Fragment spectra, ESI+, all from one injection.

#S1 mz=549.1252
mz: 191.0363, int: 0.08
mz: 201.0303, int: 0.06
mz: 243.0632, int: 0.09 [C14H11O4+]
mz: 284.0699, int: 0.12
mz: 285.0782, int: 0.12
mz: 301.0665, int: 0.13
mz: 313.0721, int: 0.42 [C17H13O6+]
mz: 314.0736, int: 0.19
mz: 324.0682, int: 0.06
mz: 325.0736, int: 0.23 [C11H17O11+]
mz: 328.0551, int: 0.27
mz: 340.0627, int: 0.07
mz: 343.0825, int: 1.00 [C18H15O7+]
mz: 344.0872, int: 0.11
mz: 354.1081, int: 0.09
mz: 367.0774, int: 0.12 [C20H15O7+]
mz: 445.1367, int: 0.07
mz: 459.1665, int: 0.07
mz: 469.1156, int: 0.13 [C24H21O10+]
mz: 487.1219, int: 0.09 [C24H23O11+]
mz: 531.1097, int: 0.07 [C25H23O13+]
mz: 549.1248, int: 0.86 [C25H25O14+ precursor]
What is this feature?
Ion C25H25O14+, likely [M+H]+ of C25H24O14; structure open. Retention time: 2.7 min.

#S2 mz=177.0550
mz: 84.9598, int: 0.08
mz: 112.9868, int: 0.06
mz: 117.0324, int: 0.40 [C8H5O+]
mz: 119.0526, int: 0.09
mz: 131.0054, int: 0.07
mz: 134.0368, int: 0.05
mz: 141.0558, int: 0.07
mz: 145.0278, int: 0.53 [C9H5O2+]
mz: 154.9812, int: 0.08
mz: 155.9739, int: 0.09
mz: 157.9368, int: 0.07
mz: 158.9849, int: 0.07
mz: 167.0954, int: 0.06
mz: 170.9499, int: 0.05
mz: 173.0014, int: 0.06
mz: 173.1460, int: 0.08
mz: 177.0543, int: 1.00 [C10H9O3+ precursor]
Annotation?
Composition C10H9O3+; not identified further. Possibly formed in the source. Retention time: 2.9 min.

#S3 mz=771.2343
mz: 187.0447, int: 0.14 [C4H11O8+]
mz: 298.0539, int: 0.17
mz: 301.0793, int: 0.35
mz: 303.0848, int: 0.23 [C16H15O6+]
mz: 313.0721, int: 0.35 [C17H13O6+]
mz: 315.0854, int: 0.14 [C17H15O6+]
mz: 328.0558, int: 0.38
mz: 339.0869, int: 0.15 [C19H15O6+]
mz: 343.0850, int: 1.00 [C11H19O12+]
mz: 353.1027, int: 0.22 [C20H17O6+]
mz: 367.0803, int: 0.59 [C20H15O7+]
mz: 394.0682, int: 0.14
mz: 397.0948, int: 0.39 [C14H21O13+]
mz: 409.0936, int: 0.25
mz: 427.1064, int: 0.27 [C15H23O14+]
mz: 445.1172, int: 0.23 [C15H25O15+]
mz: 463.1285, int: 0.40 [C15H27O16+]
mz: 464.1279, int: 0.14
mz: 465.1514, int: 0.18 [C26H25O8+]
mz: 626.2106, int: 0.14
mz: 651.1672, int: 0.16 [C33H31O14+]
mz: 771.2241, int: 0.24 [C34H43O20+ precursor]
Which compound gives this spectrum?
Ion C34H43O20+, likely [M+H]+ of C34H42O20; structure open. Retention time: 2.2 min.

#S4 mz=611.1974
mz: 85.0252, int: 0.06
mz: 147.0667, int: 0.19
mz: 153.0167, int: 0.30 [C7H5O4+]
mz: 175.0486, int: 0.07
mz: 177.0531, int: 0.39 [C10H9O3+]
mz: 179.0380, int: 0.18
mz: 195.0229, int: 0.08
mz: 201.0516, int: 0.07
mz: 252.0811, int: 0.05
mz: 255.0708, int: 0.05 [C8H15O9+]
mz: 287.0511, int: 0.05
mz: 303.0856, int: 1.00 [C16H15O6+]
mz: 304.0909, int: 0.16
mz: 305.0822, int: 0.05 [C19H13O4+]
mz: 327.0804, int: 0.07
mz: 345.0952, int: 0.17 [C18H17O7+]
mz: 369.1028, int: 0.07 [C13H21O12+]
mz: 405.0308, int: 0.07 [C14H13O14+]
mz: 431.1449, int: 0.05 [C26H23O6+]
mz: 432.1443, int: 0.05
mz: 465.1339, int: 0.29 [C22H25O11+]
mz: 557.2235, int: 0.06
Identity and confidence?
Neohesperidin, COc1ccc(C2CC(=O)c3c(O)cc(OC4OC(CO)C(O)C(O)C4OC4OC(C)C(O)C(O)C4O)cc3O2)cc1O or a close isomer (C28H34O15, [M+H]+). Retention time: 2.2 min.
Possible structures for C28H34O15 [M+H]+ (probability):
  Neohesperidin, COc1ccc(C2CC(=O)c3c(O)cc(OC4OC(CO)C(O)C(O)C4OC4OC(C)C(O)C(O)C4O)cc3O2)cc1O 0.30
  Hesperidin, COc1ccc(C2CC(=O)c3c(O)cc(OC4OC(COC5OC(C)C(O)C(O)C5O)C(O)C(O)C4O)cc3O2)cc1O 0.16
  COc1ccc(C=CC(=O)c2c(O)cc(OC3OC(CO)C(O)C(O)C3OC3OC(C)C(O)C(O)C3O)cc2O)cc1O 0.04
  COc1cc(O)cc(C2CC(=O)c3c(O)cc(OC4OC(CO)C(O)C(O)C4OC4OC(C)C(O)C(O)C4O)cc3O2)c1 0.03
  COc1ccc(C2CC(=O)c3c(O)cc(OC4OC(CO)C(OC5OC(C)C(O)C(O)C5O)C(O)C4O)cc3O2)cc1O 0.03
  none of these 0.44

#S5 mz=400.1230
mz: 107.0850, int: 0.11 [C8H11+]
mz: 134.0374, int: 0.06
mz: 134.0609, int: 0.74 [C8H8NO+]
mz: 135.0712, int: 0.11
mz: 152.0701, int: 1.00 [C8H10NO2+]
mz: 153.0737, int: 0.08
mz: 153.9377, int: 0.04
mz: 177.0544, int: 0.07 [C10H9O3+]
mz: 224.9754, int: 0.11
mz: 231.0524, int: 0.10
mz: 259.1067, int: 0.06
mz: 289.1428, int: 0.05
mz: 307.0640, int: 0.08 [C11H15O10+]
mz: 310.2126, int: 0.12
mz: 338.1061, int: 0.06
mz: 347.0762, int: 0.09 [C17H15O8+]
mz: 353.9350, int: 0.09
mz: 362.1668, int: 0.06
mz: 365.0399, int: 0.08
mz: 375.1064, int: 0.11
What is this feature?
Ion C17H22NO10+, likely [M+H]+ of C17H21NO10; structure open. Retention time: 2.9 min.
Possible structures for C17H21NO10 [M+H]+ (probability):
  CNc1ccccc1C(=O)OC1OC(COC(=O)CC(=O)O)C(O)C(O)C1O (in silico) 0.14
  none of these 0.86

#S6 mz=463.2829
mz: 155.0077, int: 0.05
mz: 183.0404, int: 0.17 [C5H12O5P+]
mz: 184.0421, int: 0.03
mz: 201.0393, int: 0.03
mz: 217.1563, int: 0.03
mz: 269.1361, int: 0.03
mz: 301.1223, int: 0.03
mz: 302.0617, int: 0.05
mz: 337.2756, int: 1.00 [C21H37O3+]
mz: 338.2819, int: 0.17
mz: 339.2774, int: 0.07
mz: 356.8551, int: 0.03
mz: 390.4242, int: 0.05
mz: 393.4328, int: 0.04
mz: 403.9094, int: 0.03
mz: 409.1755, int: 0.03
mz: 421.1951, int: 0.03
mz: 440.3208, int: 0.05
mz: 445.2968, int: 0.06
mz: 457.8205, int: 0.04
What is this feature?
Ion C23H44O7P+, likely [M+H]+ of C23H43O7P; structure open. Retention time: 8.0 min.
Possible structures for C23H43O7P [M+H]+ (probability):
  CCCCCC=CCC=CCCCCCCCC(=O)OCC(O)COP(=O)(O)OCC 0.50
  CCCCCC=CCC=CCCCCCCCC(=O)OCC(O)COP(=O)(OC)OC (in silico) 0.04
  CCCCCC=CCC=CCCCCCCCC(=O)OC(CO)COP(=O)(O)OCC (in silico) 0.03
  none of these 0.43

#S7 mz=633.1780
mz: 85.0291, int: 0.07 [C4H5O2+]
mz: 153.0186, int: 0.04 [C7H5O4+]
mz: 177.0566, int: 0.07
mz: 192.0160, int: 0.03
mz: 215.0022, int: 0.03 [C4H7O10+]
mz: 303.0876, int: 0.25 [C16H15O6+]
mz: 304.0896, int: 0.09
mz: 305.0945, int: 0.03
mz: 331.0685, int: 0.03
mz: 331.1061, int: 0.04
mz: 341.0334, int: 0.12
mz: 359.0422, int: 0.09
mz: 377.0579, int: 0.07 [C10H17O15+]
mz: 413.1232, int: 0.03
mz: 419.0677, int: 0.03
mz: 476.1155, int: 0.42
mz: 477.1258, int: 0.05 [C19H25O14+]
mz: 479.1250, int: 0.03
mz: 630.1718, int: 0.16
mz: 630.6733, int: 0.16
mz: 631.1712, int: 0.09
mz: 633.1791, int: 1.00 [C28H34NaO15+ precursor]
What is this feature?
Hesperidin, COc1ccc(C2CC(=O)c3c(O)cc(OC4OC(COC5OC(C)C(O)C(O)C5O)C(O)C(O)C4O)cc3O2)cc1O or a close isomer (C28H34O15, [M+Na]+). Likely class: Flavonoids. Retention time: 2.8 min.
Possible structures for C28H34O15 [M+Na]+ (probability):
  Hesperidin, COc1ccc(C2CC(=O)c3c(O)cc(OC4OC(COC5OC(C)C(O)C(O)C5O)C(O)C(O)C4O)cc3O2)cc1O 0.37
  Clematin, COc1cc(C2CC(=O)c3c(O)cc(OC4OC(COC5OC(C)C(O)C(O)C5O)C(O)C(O)C4O)cc3O2)ccc1O 0.11
  Neohesperidin, COc1ccc(C2CC(=O)c3c(O)cc(OC4OC(CO)C(O)C(O)C4OC4OC(C)C(O)C(O)C4O)cc3O2)cc1O 0.07
  COc1cc(C2CC(=O)c3c(O)cc(OC4OC(CO)C(O)C(O)C4OC4OC(C)C(O)C(O)C4O)cc3O2)ccc1O 0.05
  COc1ccc(C2CC(=O)c3c(O)cc(OC4OC(C(O)C5OC(C)C(O)C(O)C5O)C(O)C(O)C4O)cc3O2)cc1O 0.03
  none of these 0.37

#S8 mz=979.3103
mz: 147.0424, int: 0.04
mz: 153.0184, int: 0.04 [C7H5O4+]
mz: 175.0372, int: 0.19 [C10H7O3+]
mz: 176.0430, int: 0.05
mz: 207.0655, int: 1.00 [C11H11O4+]
mz: 208.0720, int: 0.11
mz: 303.0878, int: 0.08 [C16H15O6+]
mz: 345.1049, int: 0.05
mz: 353.1285, int: 0.03
mz: 369.1227, int: 0.21
mz: 413.1284, int: 0.03
mz: 671.1845, int: 0.04
Annotation?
Ion C45H55O24+, likely [M+H]+ of C45H54O24; structure open. Retention time: 3.0 min.

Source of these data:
Species: Citrus sinensis
MS platform: maXis 4G
Material: leaf
Strain: Valencia orange
Extract: ethanol
Study: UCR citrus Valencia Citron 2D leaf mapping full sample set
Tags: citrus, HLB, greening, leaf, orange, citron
